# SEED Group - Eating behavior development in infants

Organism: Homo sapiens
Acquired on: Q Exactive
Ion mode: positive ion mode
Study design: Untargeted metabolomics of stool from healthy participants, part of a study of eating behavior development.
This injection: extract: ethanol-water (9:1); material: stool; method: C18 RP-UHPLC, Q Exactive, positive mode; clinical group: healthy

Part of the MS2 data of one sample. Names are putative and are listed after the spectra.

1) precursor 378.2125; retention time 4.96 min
121.101:100[C9H13+] 139.112:36[C9H15O+] 93.070:31[C7H9+] 81.070:14[C6H9+] 301.164:12[C15H25O6+ (C2H7NO2 lost)] 181.122:11[C11H17O2+ (C6H15NO6 lost)] 71.049:9[C4H7O+] 83.049:8[C5H7O+] 79.054:8[C6H7+] 199.133:8[C11H19O3+ (C6H13NO5 lost)] 95.086:8[C7H11+] 241.180:7[C14H25O3+ (C3H7NO5 lost)] 241.143:6[C13H21O4+ (C4H11NO4 lost)] 163.148:6[C12H19+]
2) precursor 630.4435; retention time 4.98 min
225.185:100[C14H25O2+] 89.060:26[C4H9O2+] 133.086:16 243.195:14[C14H27O3+] 226.188:7 87.044:5[C4H7O2+] 177.113:4[C8H17O4+] 73.029:4[C3H5O2+]
3) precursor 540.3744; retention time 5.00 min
241.180:100[C14H25O3+] 142.939:33 89.060:12[C4H9O2+] 133.086:7 95.086:7[C7H11+] 242.183:5 85.065:5[C5H9O+] 81.070:4[C6H9+]
4) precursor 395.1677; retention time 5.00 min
395.167:100[C18H28NaO8+ precursor] 335.147:70[C16H24NaO6+ (C2H4O2 lost)] 151.112:29[C10H15O+] 275.125:23[C14H20NaO4+ (C4H8O4 lost)] 133.101:22 105.071:13 91.055:13 233.115:7[C12H18NaO3+ (C6H10O5 lost)] 336.150:7 335.182:7 211.133:6[C12H19O3+ (C6H9NaO5 lost)] 215.105:5[C12H16NaO2+ (C6H12O6 lost)] 67.056:5 81.071:4
5) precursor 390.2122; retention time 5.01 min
151.112:100[C10H15O+] 133.101:71 211.133:37[C12H19O3+ (C6H13NO5 lost)] 105.070:25[C8H9+] 91.054:25[C7H7+] 83.049:15[C5H7O+] 193.122:14[C12H17O2+ (C6H15NO6 lost)] 93.070:12[C7H9+] 109.101:10[C8H13+] 149.023:9[C8H5O3+] 67.055:9[C5H7+] 81.070:7[C6H9+] 79.054:6[C6H7+] 175.112:6[C12H15O+]
6) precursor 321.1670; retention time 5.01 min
321.167:100[C16H26NaO5+ precursor] 261.146:65[C14H22NaO3+ (C2H4O2 lost)] 95.086:9[C7H11+] 201.125:8[C12H18NaO+ (C4H8O4 lost)] 161.133:8[C12H17+ (C4H9NaO5 lost)] 135.117:7[C10H15+ (C6H11NaO5 lost)] 121.101:6[C9H13+] 171.138:6[C10H19O2+ (C6H7NaO3 lost)] 179.143:6[C12H19O+ (C4H7NaO4 lost)] 81.070:5[C6H9+] 262.149:5 195.061:4 93.070:4[C7H9+] 123.117:3[C9H15+ (C7H11NaO5 lost)]
7) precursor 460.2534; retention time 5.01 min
145.101:100[C11H13+] 203.143:94[C14H19O+] 119.086:60[C9H11+] 95.049:40[C6H7O+] 185.133:29[C14H17+] 143.086:21[C11H11+] 117.070:21[C9H9+] 133.101:19 161.133:18[C12H17+] 263.164:17[C16H23O3+ (C6H15NO6 lost)] 159.117:16[C12H15+] 91.054:15[C7H7+] 105.070:14[C8H9+] 89.060:13[C4H9O2+]
8) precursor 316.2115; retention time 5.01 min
239.164:100[C14H23O3+ (C2H7NO2 lost)] 95.086:93[C7H11+] 161.133:80[C12H17+ (C4H13NO5 lost)] 179.143:78[C12H19O+ (C4H11NO4 lost)] 135.117:75[C10H15+ (C6H15NO5 lost)] 121.101:63[C9H13+ (C7H17NO5 lost)] 93.070:36[C7H9+] 107.086:29[C8H11+] 119.086:28[C9H11+ (C7H19NO5 lost)] 81.070:28[C6H9+] 105.070:26[C8H9+] 79.054:23[C6H7+] 57.070:21[C4H9+] 133.101:20
9) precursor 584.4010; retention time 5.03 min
241.180:100[C14H25O3+] 89.060:19[C4H9O2+] 133.086:10 242.184:7 95.086:5[C7H11+]
10) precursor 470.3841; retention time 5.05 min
381.316:100[C27H41O+ (H11NO4 lost)] 399.326:57[C27H43O2+ (H9NO3 lost)] 417.337:30[C27H45O3+ (2 H2O + NH3 lost)] 109.101:16[C8H13+] 145.101:14[C11H13+] 363.305:14 382.319:13 159.117:10[C12H15+] 253.195:10[C19H25+] 255.211:10[C19H27+] 81.070:9[C6H9+] 147.117:8[C11H15+] 213.164:8[C16H21+] 401.131:8
11) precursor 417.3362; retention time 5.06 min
381.315:100[C27H41O+ (2 H2O lost)] 389.131:53 221.154:44[C14H21O2+ (C13H24O lost)] 109.101:40[C8H13+] 161.133:39[C12H17+] 399.326:34[C27H43O2+ (H2O lost)] 81.070:33[C6H9+] 121.101:30[C9H13+] 159.117:29[C12H15+] 145.101:28[C11H13+] 107.086:27[C8H11+] 95.085:26[C7H11+] 119.086:23[C9H11+] 93.070:22[C7H9+]
12) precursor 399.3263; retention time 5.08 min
381.316:100[C27H41O+ (H2O lost)] 225.007:100 143.034:92 145.050:80 171.138:53[C10H19O2+] 145.101:50[C11H13+] 81.070:48[C6H9+] 95.086:47[C7H11+] 89.060:47 159.117:46[C12H15+] 57.070:42[C4H9+] 73.029:41[C3H5O2+] 109.101:40[C8H13+] 119.086:38[C9H11+]

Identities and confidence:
1 (378.2125): Likely formula C17H28O8 ([M+NH4]+, ion C17H32NO8+).
Ranked candidates for C17H28O8 [M+NH4]+: 4,6,8-triacetyloxynonan-2-yl acetate, CC(=O)OC(C)CC(CC(CC(C)OC(C)=O)OC(C)=O)OC(C)=O, p=10%; [(2R,3R,4R,5S)-3,4,5-triacetyloxynonan-2-yl] acetate, CCCCC(OC(C)=O)C(OC(C)=O)C(OC(C)=O)C(C)OC(C)=O, p=9%; [5-acetyloxy-3,3-bis(2-acetyloxyethyl)pentyl] acetate, CC(=O)OCCC(CCOC(C)=O)(CCOC(C)=O)CCOC(C)=O, p=3%; other, p=78%
2 (630.4435): Likely formula C30H60O12 ([M+NH4]+, ion C30H64NO12+).
3 (540.3744): Likely formula C26H50O10 ([M+NH4]+, ion C26H54NO10+).
4 (395.1677): Likely formula C18H28O8 ([M+Na]+, ion C18H28NaO8+).
5 (390.2122): Likely formula C18H28O8 ([M+NH4]+, ion C18H32NO8+).
6 (321.1670): Likely formula C16H26O5 ([M+Na]+, ion C16H26NaO5+).
7 (460.2534): Likely formula C22H34O9 ([M+NH4]+, ion C22H38NO9+).
8 (316.2115): Likely formula C16H26O5 ([M+NH4]+, ion C16H30NO5+).
9 (584.4010): Likely formula C28H54O11 ([M+NH4]+, ion C28H58NO11+).
10 (470.3841): Likely formula C27H48O5 ([M+NH4]+, ion C27H52NO5+).
Ranked candidates for C27H48O5 [M+NH4]+: 5beta-Bufol, CC(CCCC(C)(O)CO)C1CCC2C3C(O)CC4CC(O)CCC4(C)C3CC(O)C12C, p=14%; 5b-Cholestane-3a,7a,12a,24,25-pentol, CC(CCC(O)C(C)(C)O)C1CCC2C3C(O)CC4CC(O)CCC4(C)C3CC(O)C12C, p=8%; 5b-Cholestane-3a,7a,12a,23R,25-pentol, CC(CC(O)CC(C)(C)O)C1CCC2C3C(O)CC4CC(O)CCC4(C)C3CC(O)C12C, p=5%; 5beta-cholestane-3alpha,7alpha,12alpha,24,26-pentol, CC(CO)C(O)CCC(C)C1CCC2C3C(O)CC4CC(O)CCC4(C)C3CC(O)C12C, p=4%; other, p=69%
11 (417.3362): Composition C27H45O3+; not identified further.
Ranked candidates for C27H44O3 [M+H]+: Secalciferol, C=C1CCC(O)CC1=CC=C1CCCC2(C)C1CCC2C(C)CCC(O)C(C)(C)O, p=16%; 22,25-dihydroxyvitamin D3, C=C1CCC(O)CC1=CC=C1CCCC2(C)C1CCC2C(C)C(O)CCC(C)(C)O, p=6%; C=C1CCC(O)CC1=CC=C1CCCC2(C)C1CCC2C(C)CCCC(C)(O)CO, p=5%; epoxy-7alpha-hydroxycholesterol, CC(CCC1OC1(C)C)C1CCC2C3C(O)C=C4CC(O)CCC4(C)C3CCC12C, p=4%; 20S,24S-dihydroxycholecalciferol, C=C1CCC(O)CC1=CC=C1CCCC2(C)C1CCC2C(C)(O)CCC(O)C(C)C, p=3%; other, p=66%
12 (399.3263): Composition C27H43O2+; not identified further.
